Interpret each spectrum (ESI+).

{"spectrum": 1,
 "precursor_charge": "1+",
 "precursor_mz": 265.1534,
 "peaks": [[89.0332, 7, "C2H5N2O2+"], [103.0504, 6, "C3H7N2O2+"], [117.0323, 31, "C8H5O+"], [119.0470, 3], [120.0806, 18, "C8H10N+"], [122.0735, 2], [134.0348, 5], [145.0285, 100, "C9H5O2+"], [146.0334, 14], [149.0599, 17, "C9H9O2+"], [152.0542, 2], [177.0564, 45], [178.0564, 3], [204.1045, 6], [220.1171, 3], [222.1238, 3], [234.1077, 2]]}
Call: Best structure, with high confidence: Feruloylputrescine, COc1cc(C=CC(=O)NCCCCN)ccc1O (C14H20N2O3, [M+H]+). Likely class: Cinnamic acids and derivatives. Retention 0.7 min.
Candidates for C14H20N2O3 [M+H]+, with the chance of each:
  Feruloylputrescine, COc1cc(C=CC(=O)NCCCCN)ccc1O 0.94
  not listed 0.06

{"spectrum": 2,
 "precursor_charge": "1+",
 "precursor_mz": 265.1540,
 "peaks": [[89.0376, 3], [91.0476, 3], [117.0327, 30, "C8H5O+"], [118.0356, 4], [119.0730, 3], [120.0809, 8, "C8H10N+"], [136.0582, 3], [145.0294, 100, "C9H5O2+"], [146.0320, 8], [149.0608, 33, "C9H9O2+"], [150.0603, 3], [158.0899, 2], [163.0388, 2], [164.0342, 3], [177.0553, 39, "C10H9O3+ feruloyl acylium"], [178.0594, 5], [186.0874, 2], [248.1313, 3]]}
Call: Best structure, with high confidence: Feruloylputrescine, COc1cc(C=CC(=O)NCCCCN)ccc1O (C14H20N2O3, [M+H]+). Retention 0.7 min.
Candidates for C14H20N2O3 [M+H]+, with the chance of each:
  Feruloylputrescine, COc1cc(C=CC(=O)NCCCCN)ccc1O 0.94
  not listed 0.06

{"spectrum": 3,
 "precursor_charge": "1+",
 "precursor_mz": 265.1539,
 "peaks": [[89.0368, 4], [103.0520, 2], [117.0324, 36, "C8H5O+"], [118.0378, 9], [120.0774, 3], [121.0323, 2], [129.0673, 2], [130.0599, 2], [134.0340, 3], [135.0423, 2], [136.0674, 3], [145.0272, 100, "C9H5O2+"], [146.0322, 7], [149.0602, 26, "C9H9O2+"], [162.0299, 2], [163.0431, 2], [177.0547, 43, "C10H9O3+ feruloyl acylium"], [188.1079, 2]]}
Call: Best structure, with high confidence: Feruloylputrescine, COc1cc(C=CC(=O)NCCCCN)ccc1O (C14H20N2O3, [M+H]+). Likely class: Cinnamic acids and derivatives. Retention 0.8 min.
Candidates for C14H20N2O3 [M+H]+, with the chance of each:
  Feruloylputrescine, COc1cc(C=CC(=O)NCCCCN)ccc1O 0.94
  not listed 0.06

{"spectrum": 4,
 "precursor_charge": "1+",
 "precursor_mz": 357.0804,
 "peaks": [[207.0300, 100, "C10H7O5+"], [208.0359, 15], [219.0298, 11, "C11H7O5+"], [231.0298, 9, "C12H7O5+"], [233.0456, 12, "C12H9O5+"], [235.0258, 20], [237.0379, 12, "C11H9O6+"], [245.0511, 7], [249.0423, 17], [257.0455, 18, "C14H9O5+"], [261.0419, 31], [267.0501, 7, "C12H11O7+ (loss of C3H6O3)"], [275.0544, 21, "C14H11O6+ (loss of CH6O4)"], [285.0421, 14], [291.0540, 22], [303.0490, 65, "C15H11O7+ (loss of 3 H2O)"], [321.0626, 13, "C15H13O8+ (loss of 2 H2O)"], [339.0678, 16, "C15H15O9+ (loss of H2O)"]]}
Call: C15H17O10+; most likely C15H16O10 as [M+H]+. No structure assigned. Retention 1.0 min.

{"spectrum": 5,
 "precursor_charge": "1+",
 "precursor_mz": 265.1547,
 "peaks": [[89.0356, 7, "C2H5N2O2+"], [91.0507, 2], [117.0329, 47, "C8H5O+"], [118.0374, 5], [121.0293, 3], [134.0369, 2], [135.0455, 3], [145.0279, 100, "C9H5O2+"], [146.0341, 5], [147.0374, 2], [149.0594, 34, "C9H9O2+"], [162.0308, 2], [163.0398, 2], [177.0540, 63, "C10H9O3+ feruloyl acylium"], [178.0592, 5], [188.1115, 3], [246.1715, 5], [248.1305, 5]]}
Call: Best structure, with high confidence: Feruloylputrescine, COc1cc(C=CC(=O)NCCCCN)ccc1O (C14H20N2O3, [M+H]+). Likely class: Cinnamic acids and derivatives. Retention 1.1 min.
Candidates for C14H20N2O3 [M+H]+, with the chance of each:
  Feruloylputrescine, COc1cc(C=CC(=O)NCCCCN)ccc1O 0.95
  not listed 0.05

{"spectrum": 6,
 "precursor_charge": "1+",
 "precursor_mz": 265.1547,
 "peaks": [[89.0345, 5, "C2H5N2O2+"], [117.0329, 47, "C8H5O+"], [118.0358, 5], [134.0360, 6], [135.0452, 2], [145.0285, 100, "C9H5O2+"], [146.0308, 13], [147.0341, 2], [149.0614, 26], [150.0640, 3], [162.0312, 2], [163.0403, 2], [177.0562, 42], [178.0614, 6], [228.1607, 3], [246.1708, 7], [247.1661, 2], [248.1324, 2]]}
Call: Best structure, with high confidence: Feruloylputrescine, COc1cc(C=CC(=O)NCCCCN)ccc1O (C14H20N2O3, [M+H]+). Retention 1.1 min.
Candidates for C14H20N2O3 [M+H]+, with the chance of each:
  Feruloylputrescine, COc1cc(C=CC(=O)NCCCCN)ccc1O 0.95
  not listed 0.05

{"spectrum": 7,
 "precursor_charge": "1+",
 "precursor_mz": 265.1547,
 "peaks": [[89.0360, 6, "C2H5N2O2+"], [91.0551, 1], [103.0521, 1], [117.0334, 48, "C8H5O+"], [118.0365, 6], [120.0814, 1], [134.0371, 4], [135.0457, 2], [145.0286, 100, "C9H5O2+"], [146.0324, 9], [147.0412, 2], [149.0601, 31, "C9H9O2+"], [150.0634, 2], [162.0309, 1], [177.0556, 54, "C10H9O3+ feruloyl acylium"], [178.0625, 3], [246.1707, 2], [248.1322, 2]]}
Call: Best structure, with high confidence: Feruloylputrescine, COc1cc(C=CC(=O)NCCCCN)ccc1O (C14H20N2O3, [M+H]+). Likely class: Cinnamic acids and derivatives. Retention 1.2 min.
Candidates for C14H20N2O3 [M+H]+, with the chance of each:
  Feruloylputrescine, COc1cc(C=CC(=O)NCCCCN)ccc1O 0.96
  not listed 0.04

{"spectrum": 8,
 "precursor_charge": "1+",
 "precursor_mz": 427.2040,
 "peaks": [[102.1284, 5, "C6H16N+"], [117.0348, 13, "C8H5O+"], [145.0273, 51, "C9H5O2+"], [146.0316, 7], [149.0577, 6, "C9H9O2+"], [150.0926, 6, "C9H12NO+"], [167.1180, 8, "C9H15N2O+"], [177.0558, 100, "C10H9O3+"], [178.0612, 16], [198.1117, 12, "C10H16NO3+"], [215.1362, 4, "C10H19N2O3+"], [216.1269, 9], [248.1323, 8], [343.1690, 67], [344.1677, 18, "C16H26NO7+ (loss of C4H5NO)"], [373.1749, 8, "C20H25N2O5+ (loss of 3 H2O)"], [409.1936, 10, "C20H29N2O7+ (loss of H2O)"], [427.1980, 6]]}
Call: C20H31N2O8+; most likely C20H30N2O8 as [M+H]+. No structure assigned. Likely class: Cinnamic acids and derivatives. Retention 1.3 min.
Candidates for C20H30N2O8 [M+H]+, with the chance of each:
  COc1cc(C=CC(=O)NCCCCNCC(=O)C(O)C(O)C(O)CO)ccc1O (in silico) 0.22
  not listed 0.78

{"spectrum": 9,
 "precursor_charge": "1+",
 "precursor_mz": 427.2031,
 "peaks": [[145.0283, 41, "C9H5O2+"], [149.0669, 6], [150.0878, 11], [177.0553, 100, "C10H9O3+"], [178.0615, 10], [196.1001, 5], [198.1136, 5, "C10H16NO3+"], [216.1254, 8], [233.0101, 4], [248.1297, 5], [251.0244, 5], [265.1495, 5], [343.1660, 55, "C19H23N2O4+ (loss of CH8O4)"], [344.1666, 18], [345.1553, 4], [373.1795, 9], [389.1667, 17], [390.1755, 4]]}
Call: C20H31N2O8+; most likely C20H30N2O8 as [M+H]+. No structure assigned. Likely class: Cinnamic acids and derivatives. Retention 1.4 min.
Candidates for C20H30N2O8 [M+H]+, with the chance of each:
  COc1cc(C=CC(=O)NCCCCNCC(=O)C(O)C(O)C(O)CO)ccc1O (in silico) 0.21
  not listed 0.79

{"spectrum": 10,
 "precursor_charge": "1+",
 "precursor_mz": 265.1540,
 "peaks": [[89.0338, 6, "C2H5N2O2+"], [103.0519, 4, "C8H7+"], [117.0328, 47, "C8H5O+"], [118.0411, 3], [119.0522, 3], [120.0810, 3], [121.0302, 11], [134.0363, 7], [135.0490, 4], [145.0282, 100, "C9H5O2+"], [146.0341, 12], [149.0606, 53, "C9H9O2+"], [150.0644, 4], [163.0405, 10], [177.0560, 84, "C10H9O3+ feruloyl acylium"], [178.0565, 6], [188.1067, 8, "C12H14NO+ (loss of C2H7NO2)"], [248.1291, 5, "C14H18NO3+ (loss of NH3)"]]}
Call: Best structure, with high confidence: Feruloylputrescine, COc1cc(C=CC(=O)NCCCCN)ccc1O (C14H20N2O3, [M+H]+). Likely class: Cinnamic acids and derivatives. Retention 1.4 min.
Candidates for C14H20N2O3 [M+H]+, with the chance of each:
  Feruloylputrescine, COc1cc(C=CC(=O)NCCCCN)ccc1O 0.94
  not listed 0.06

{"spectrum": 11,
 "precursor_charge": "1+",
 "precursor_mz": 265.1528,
 "peaks": [[89.0353, 5, "C2H5N2O2+"], [91.0509, 5, "C2H7N2O2+"], [103.0515, 8, "C3H7N2O2+"], [117.0335, 40, "C8H5O+"], [118.0388, 4], [120.0797, 13, "C8H10N+"], [121.0289, 11, "C7H5O2+"], [145.0283, 100, "C9H5O2+"], [146.0328, 12], [147.0362, 3], [149.0590, 42, "C9H9O2+"], [150.0611, 4], [163.0449, 2], [177.0562, 52], [178.0601, 5], [188.1091, 3], [248.1306, 5], [265.1554, 3, "precursor"]]}
Call: Best structure, with high confidence: Feruloylputrescine, COc1cc(C=CC(=O)NCCCCN)ccc1O (C14H20N2O3, [M+H]+). Likely class: Cinnamic acids and derivatives. Retention 1.5 min.
Candidates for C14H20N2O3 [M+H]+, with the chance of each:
  Feruloylputrescine, COc1cc(C=CC(=O)NCCCCN)ccc1O 0.93
  not listed 0.07

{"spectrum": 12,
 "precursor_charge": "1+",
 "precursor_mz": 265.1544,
 "peaks": [[89.0346, 7, "C2H5N2O2+"], [91.0495, 2], [100.0720, 2], [103.0533, 5, "C8H7+"], [117.0325, 34, "C8H5O+"], [118.0352, 2], [120.0783, 6], [121.0821, 2], [134.0358, 4], [145.0277, 100, "C9H5O2+"], [146.0300, 9], [149.0602, 25, "C9H9O2+"], [150.0572, 4], [177.0550, 49, "C10H9O3+ feruloyl acylium"], [178.0584, 4], [188.1062, 5, "C12H14NO+ (loss of C2H7NO2)"], [234.1179, 3], [248.1265, 3]]}
Call: Best structure, with high confidence: Feruloylputrescine, COc1cc(C=CC(=O)NCCCCN)ccc1O (C14H20N2O3, [M+H]+). Likely class: Cinnamic acids and derivatives. Retention 1.5 min.
Candidates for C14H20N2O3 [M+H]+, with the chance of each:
  Feruloylputrescine, COc1cc(C=CC(=O)NCCCCN)ccc1O 0.95
  not listed 0.05

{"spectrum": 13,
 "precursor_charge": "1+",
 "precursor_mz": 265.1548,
 "peaks": [[89.0357, 3], [103.0521, 2], [117.0325, 38, "C8H5O+"], [118.0375, 3], [120.0797, 2], [134.0350, 3], [135.0430, 2], [145.0287, 100, "C9H5O2+"], [146.0305, 9], [149.0592, 29, "C9H9O2+"], [150.0639, 3], [163.0357, 1], [170.0978, 1], [177.0553, 45, "C10H9O3+ feruloyl acylium"], [178.0579, 5], [188.1068, 4], [234.1105, 2], [248.1296, 2]]}
Call: Best structure, with high confidence: Feruloylputrescine, COc1cc(C=CC(=O)NCCCCN)ccc1O (C14H20N2O3, [M+H]+). Retention 1.6 min.
Candidates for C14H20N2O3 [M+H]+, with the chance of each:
  Feruloylputrescine, COc1cc(C=CC(=O)NCCCCN)ccc1O 0.96
  not listed 0.04

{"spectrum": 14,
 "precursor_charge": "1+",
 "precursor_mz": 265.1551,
 "peaks": [[89.0351, 4], [103.0524, 2], [116.0710, 2], [117.0330, 52, "C8H5O+"], [118.0349, 2], [120.0795, 7, "C8H10N+"], [121.0824, 3], [123.0462, 3], [134.0359, 3], [135.0423, 2], [145.0283, 100, "C9H5O2+"], [146.0318, 9], [149.0612, 25], [150.0633, 2], [163.0365, 2], [177.0552, 52, "C10H9O3+ feruloyl acylium"], [178.0572, 7], [248.1286, 7, "C14H18NO3+ (loss of NH3)"]]}
Call: Best structure, with high confidence: Feruloylputrescine, COc1cc(C=CC(=O)NCCCCN)ccc1O (C14H20N2O3, [M+H]+). Retention 1.6 min.
Candidates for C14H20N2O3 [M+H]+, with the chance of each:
  Feruloylputrescine, COc1cc(C=CC(=O)NCCCCN)ccc1O 0.95
  not listed 0.05

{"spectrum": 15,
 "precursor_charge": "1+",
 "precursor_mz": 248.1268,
 "peaks": [[91.0503, 27], [93.0643, 29], [110.0955, 23, "C7H12N+"], [121.0277, 53, "C7H5O2+"], [122.0272, 10], [124.1060, 6], [147.0427, 10, "C9H7O2+"], [248.1297, 100, "precursor"]]}
Call: The ion is C14H18NO3+. Another ion of the same compound would help confirm this. Retention 1.7 min.

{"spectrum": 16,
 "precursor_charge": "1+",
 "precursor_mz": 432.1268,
 "peaks": [[91.0519, 1], [106.0269, 16, "C6H4NO+"], [107.0310, 2], [109.0277, 2], [119.0483, 15, "C8H7O+"], [120.0508, 2], [121.0624, 2], [123.0441, 7, "C7H7O2+"], [124.0397, 40, "C6H6NO2+"], [125.0407, 2], [147.0450, 100, "C9H7O2+"], [148.0476, 15], [165.0556, 2], [250.0723, 11, "C12H12NO5+"], [251.0759, 1], [268.0832, 38, "C12H14NO6+"], [269.0854, 5], [271.0644, 2]]}
Call: C21H22NO9+; most likely C21H21NO9 as [M+H]+. No structure assigned. Retention 2.4 min.
Candidates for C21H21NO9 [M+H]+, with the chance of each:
  O=C(C=Cc1ccc(O)cc1)OC1OC(COC(=O)c2cccnc2)C(O)C(O)C1O (in silico) 0.15
  O=C(C=Cc1ccc(O)cc1)OCC1OC(OC(=O)c2cccnc2)C(O)C(O)C1O (in silico) 0.04
  not listed 0.81

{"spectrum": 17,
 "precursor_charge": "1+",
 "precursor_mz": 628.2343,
 "peaks": [[106.0275, 9, "C6H4NO+"], [124.0403, 27, "C6H6NO2+"], [131.0473, 14, "C9H7O+"], [137.0583, 97, "C8H9O2+"], [138.0628, 9], [147.0783, 15, "C10H11O+"], [163.0756, 21, "C10H11O2+"], [175.0764, 100, "C11H11O2+"], [176.0783, 13], [177.0529, 9, "C10H9O3+"], [259.1200, 32], [268.0833, 31, "C12H14NO6+"], [284.1150, 17, "C13H18NO6+"], [302.1238, 13, "C13H20NO7+"], [313.1475, 13, "C12H25O9+"], [325.1462, 31, "C13H25O9+"], [421.1716, 14], [585.2181, 16]]}
Call: The ion is C32H38NO12+. Retention 2.4 min.

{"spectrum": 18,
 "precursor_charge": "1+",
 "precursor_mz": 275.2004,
 "peaks": [[91.0500, 21], [105.0684, 50, "C8H9+"], [107.0844, 19, "C8H11+"], [111.0786, 23, "C7H11O+"], [119.0846, 46, "C9H11+"], [121.0995, 28, "C9H13+"], [129.0672, 19], [131.0856, 38, "C10H11+"], [142.0780, 22], [143.0829, 29], [144.0888, 31], [145.1006, 45, "C11H13+"], [157.0997, 33, "C12H13+"], [158.1099, 47], [159.1145, 100, "C12H15+"], [171.1131, 22], [173.1320, 32, "C13H17+"], [199.1496, 22, "C15H19+ (loss of C3H8O2)"]]}
Call: The ion is C18H27O2+. Retention 4.4 min.

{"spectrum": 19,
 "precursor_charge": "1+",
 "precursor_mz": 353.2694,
 "peaks": [[91.0521, 17, "C7H7+"], [93.0674, 23], [95.0841, 26, "C7H11+"], [105.0682, 13, "C8H9+"], [107.0844, 29, "C8H11+"], [109.0999, 27, "C8H13+"], [117.0684, 9, "C9H9+"], [119.0846, 12, "C9H11+"], [121.1007, 18, "C9H13+"], [131.0843, 16, "C10H11+"], [133.0986, 13], [135.1156, 21, "C10H15+"], [145.0995, 20, "C11H13+"], [149.1316, 8, "C11H17+"], [243.2111, 21, "C18H27+"], [261.2231, 100, "C18H29O+ (loss of C3H8O3)"], [262.2258, 23], [335.2600, 12, "C21H35O3+ (loss of H2O)"]]}
Call: C21H37O4+; most likely C21H36O4 as [M+H]+. No structure assigned. Likely class: Fatty Acyls. Retention 5.1 min.

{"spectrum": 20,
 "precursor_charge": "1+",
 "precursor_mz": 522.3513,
 "peaks": [[104.1043, 27], [105.1094, 3], [109.0981, 2], [124.9996, 14, "C2H6O4P+"], [166.0584, 3], [184.0726, 100, "C5H15NO4P+"], [185.0753, 5], [240.1004, 1], [258.1093, 13], [265.2621, 1], [339.2897, 17, "C21H39O3+"], [340.2964, 4, "C24H38N+"], [445.2660, 4, "C23H42O6P+ (loss of C3H11NO)"], [504.3408, 20, "C26H51NO6P+ (loss of H2O)"], [505.3447, 9], [506.3502, 1], [510.0511, 1], [522.3514, 59, "precursor"]]}
Call: The ion is C26H53NO7P+. Likely class: Glycerophospholipids. Retention 5.5 min.

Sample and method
The study covers: Solanum lycopersicum, Capsicum annuum, Solanum umbelliferum
Instrument: micrOTOF-Q II
Preparation in this study: Tissue extracted in 2:2:1 ethyl acetate:methanol:water with bead beating, dried, resuspended in 9:1 methanol:water; Agilent 1290 UHPLC, C18 Kinetex column, Bruker QTOF ESI positive, DDA.
Run details: material: fruit; extract: ethyl acetate:methanol:water 2:2:1; fruit state: dry
Dataset: 3D Nightshades MTQ
